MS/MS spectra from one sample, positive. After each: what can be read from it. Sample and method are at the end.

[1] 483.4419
83.0848:40[C6H11+] 93.0706:13[C7H9+] 95.0835:20 97.0981:20 109.1002:25 121.0979:15 123.0811:17[C8H11O+] 126.0994:12 139.1141:10 163.1492:18[C12H19+] 167.1096:11 201.1874:15 219.1994:18 237.2246:13 247.2419:26[C18H31+] 265.2525:100[C18H33O+] 266.2606:17 447.4266:38
Best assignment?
The ion is C30H59O4+. Retention 572 s.

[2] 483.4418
83.0849:22[C6H11+] 85.1022:20[C6H13+] 95.0849:30[C7H11+] 97.0646:13[C6H9O+] 97.1005:24[C7H13+] 109.1021:17[C8H13+] 121.1020:11[C9H13+] 123.1184:13 135.1169:14[C10H15+] 136.1213:9 149.1348:15 183.1774:20 201.1849:37[C12H25O2+] 219.1928:23 247.2467:21 265.2530:100[C18H33O+] 266.2605:9 447.4197:11[C30H55O2+]
What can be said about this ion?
C30H59O4+; most likely C30H58O4 as [M+H]+. No structure assigned. Retention 573 s.
Chance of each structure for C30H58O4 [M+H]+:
- 0.16 10-dodecanoyloxyoctadecanoic acid, CCCCCCCCCCCC(=O)OC(CCCCCCCC)CCCCCCCCC(=O)O
- 0.08 12-dodecanoyloxyoctadecanoic acid, CCCCCCCCCCCC(=O)OC(CCCCCC)CCCCCCCCCCC(=O)O
- 0.04 11-dodecanoyloxyoctadecanoic acid, CCCCCCCCCCCC(=O)OC(CCCCCCC)CCCCCCCCCC(=O)O
- 0.04 FAHFA 30:0, CCCCCCCCCCCC(=O)OC(CCCCCCCCC)CCCCCCCC(=O)O
- 0.03 13-dodecanoyloxyoctadecanoic acid, CCCCCCCCCCCC(=O)OC(CCCCC)CCCCCCCCCCCC(=O)O
- 0.65 other

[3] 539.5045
81.0702:15[C6H9+] 83.0843:22 85.1020:19[C6H13+] 95.0857:24[C7H11+] 97.1012:22[C7H13+] 109.1012:13[C8H13+] 123.1177:13[C9H15+] 191.1823:11 239.2397:27 247.2427:33[C18H31+] 257.2479:40[C16H33O2+] 258.2554:11 265.2537:100[C18H33O+] 266.2532:14 275.2621:13 283.2662:15 299.3030:12 503.4842:12[C34H63O2+]
Annotation?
The ion is C34H67O4+. Class: Fatty Acyls. Retention 578 s.

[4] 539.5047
81.0692:18[C6H9+] 85.1007:13[C6H13+] 95.0854:13[C7H11+] 97.1012:14[C7H13+] 109.1023:17 111.1175:9[C8H15+] 121.1004:10[C9H13+] 123.1173:10[C9H15+] 135.1177:16[C10H15+] 239.2386:25 247.2422:29[C18H31+] 257.2492:42 265.2529:100[C18H33O+] 266.2584:17 275.2591:13[C16H35O3+] 282.2803:12 283.2663:14 503.4830:13[C34H63O2+]
Annotation?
The ion is C34H67O4+. Retention 579 s.

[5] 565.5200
81.0697:12[C6H9+] 83.0852:11[C6H11+] 85.1002:8 95.0856:12[C7H11+] 97.1009:9[C7H13+] 121.1024:10 135.1167:10[C10H15+] 139.1125:8[C9H15O+] 149.1335:9[C11H17+] 167.1429:8[C11H19O+] 171.1388:7[C10H19O2+] 247.2434:26 248.2455:6 265.2533:100[C18H33O+] 266.2570:17 283.2644:13 529.4995:14[C36H65O2+] 562.4905:8
Identity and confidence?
The ion is C36H69O4+. Retention 581 s.

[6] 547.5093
81.0708:33[C6H9+] 83.0846:20[C6H11+] 91.0539:13[C7H7+] 95.0855:34[C7H11+] 97.0631:11 97.1013:12[C7H13+] 107.0854:24[C8H11+] 135.1173:15[C10H15+] 142.9983:12 173.0737:12 202.9944:14 265.2531:46[C18H33O+] 483.5067:12 511.4843:26 529.4996:100[C36H65O2+] 530.4951:57 531.5099:16 547.5090:61[C36H67O3+ precursor]
Annotation?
The ion is C36H67O3+. Retention 586 s.

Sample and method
Species: Homo sapiens
Instrument: maXis
Study design: Fecal metabolomics of infants sampled at two time points, with some infants classed by rotavirus vaccine response. The design allows comparison of time points and of responders versus non-responders.
Material: stool
Recent antibiotic use: <6 months
Extract: ethanol extraction
Clinical group: rotavirus vaccine responder
Dataset: CMI - UVA Fecal Metabolomics 10.11.2018
MassIVE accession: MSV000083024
